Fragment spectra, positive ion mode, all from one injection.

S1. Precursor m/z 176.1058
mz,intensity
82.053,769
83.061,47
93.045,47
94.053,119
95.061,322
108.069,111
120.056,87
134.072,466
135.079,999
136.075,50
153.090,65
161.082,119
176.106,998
Unassigned. Retention time: 13.7 min.

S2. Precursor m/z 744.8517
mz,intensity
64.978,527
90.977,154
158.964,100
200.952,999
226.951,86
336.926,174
Unknown. Retention time: 14.0 min.

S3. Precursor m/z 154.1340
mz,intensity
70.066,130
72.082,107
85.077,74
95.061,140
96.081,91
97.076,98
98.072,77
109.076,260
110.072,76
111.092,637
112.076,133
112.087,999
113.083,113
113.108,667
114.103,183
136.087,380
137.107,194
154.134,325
Composition C8H16N3+; not identified further. Estimated probability 1.00. Retention time: 14.0 min.
Assigned peaks: 70.066 = C4H8N+ (C4H8N2 lost); 72.082 = C4H10N+ (C4H6N2 lost); 85.077 = C4H9N2+ (C4H7N lost); 95.061 = C5H7N2+ (C3H9N lost); 96.081 = C6H10N+ (C2H6N2 lost); 97.076 = C5H9N2+ (C3H7N lost); 98.072 = C4H8N3+ (C4H8 lost); 109.076 = C6H9N2+ (C2H7N lost); 110.072 = C5H8N3+ (C3H8 lost); 111.092 = C6H11N2+ (C2H5N lost); 112.087 = C5H10N3+ (C3H6 lost); 113.108 = C6H13N2+ (C2H3N lost); 114.103 = C5H12N3+ (C3H4 lost); 137.107 = C8H13N2+ (NH3 lost); 154.134 = C8H16N3+ precursor

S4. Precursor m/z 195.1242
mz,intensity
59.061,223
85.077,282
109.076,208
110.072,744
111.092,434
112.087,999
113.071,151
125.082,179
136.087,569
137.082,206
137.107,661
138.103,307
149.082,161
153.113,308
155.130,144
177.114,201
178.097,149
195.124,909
Best ion formula, uncertain: C9H15N4O+. Estimated probability 0.62. Retention time: 14.0 min.
Assigned peaks: 59.061 = C2H7N2+ (C7H8N2O lost); 85.077 = C4H9N2+ (C5H6N2O lost); 109.076 = C6H9N2+ (C3H6N2O lost); 110.072 = C5H8N3+ (C4H7NO lost); 111.092 = C6H11N2+ (C3H4N2O lost); 112.087 = C5H10N3+ (C4H5NO lost); 113.071 = C5H9N2O+ (C4H6N2 lost); 125.082 = C5H9N4+ (C4H6O lost); 136.087 = C7H10N3+ (C2H5NO lost); 137.082 = C6H9N4+ (C3H6O lost); 137.107 = C8H13N2+ (CH2N2O lost); 138.103 = C7H12N3+ (C2H3NO lost); 149.082 = C7H9N4+ (C2H6O lost); 153.113 = C7H13N4+ (C2H2O lost); 178.097 = C9H12N3O+ (NH3 lost); 195.124 = C9H15N4O+ precursor

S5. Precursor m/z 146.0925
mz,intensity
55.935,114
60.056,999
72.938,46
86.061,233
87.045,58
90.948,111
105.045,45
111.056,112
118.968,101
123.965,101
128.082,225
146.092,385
Likely formula C5H11N3O2 ([M+H]+, ion C5H12N3O2+). Estimated probability 0.97. Retention time: 14.1 min.
Assigned peaks: 86.061 = C4H8NO+ (CH4N2O lost); 87.045 = C4H7O2+ (CH5N3 lost); 111.056 = C5H7N2O+ (H2O + NH3 lost); 128.082 = C5H10N3O+ (H2O lost); 146.092 = C5H12N3O2+ precursor

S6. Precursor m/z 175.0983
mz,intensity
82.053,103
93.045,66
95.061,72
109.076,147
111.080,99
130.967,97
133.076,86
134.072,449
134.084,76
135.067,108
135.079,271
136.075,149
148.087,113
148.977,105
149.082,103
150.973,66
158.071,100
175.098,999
Best ion formula, uncertain: C9H11N4+. Estimated probability 0.88. Retention time: 14.1 min.
Assigned peaks: 93.045 = C5H5N2+ (C4H6N2 lost); 95.061 = C5H7N2+ (C4H4N2 lost); 109.076 = C6H9N2+ (C3H2N2 lost); 133.076 = C8H9N2+ (CH2N2 lost); 134.072 = C7H8N3+ (C2H3N lost); 135.067 = C6H7N4+ (C3H4 lost); 148.087 = C8H10N3+ (HCN lost); 149.082 = C7H9N4+ (C2H2 lost); 158.071 = C9H8N3+ (NH3 lost); 175.098 = C9H11N4+ precursor

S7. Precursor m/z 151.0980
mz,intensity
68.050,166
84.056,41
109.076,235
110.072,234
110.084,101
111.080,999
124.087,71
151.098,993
Composition C7H11N4+; not identified further. Estimated probability 0.99. Retention time: 14.1 min.
Assigned peaks: 68.050 = C4H6N+ (C3H5N3 lost); 84.056 = C3H6N3+ (C4H5N lost); 109.076 = C6H9N2+ (CH2N2 lost); 110.072 = C5H8N3+ (C2H3N lost); 124.087 = C6H10N3+ (HCN lost); 151.098 = C7H11N4+ precursor

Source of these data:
Instrument: Q Exactive
Run type: blank
Dataset: samples run for paper
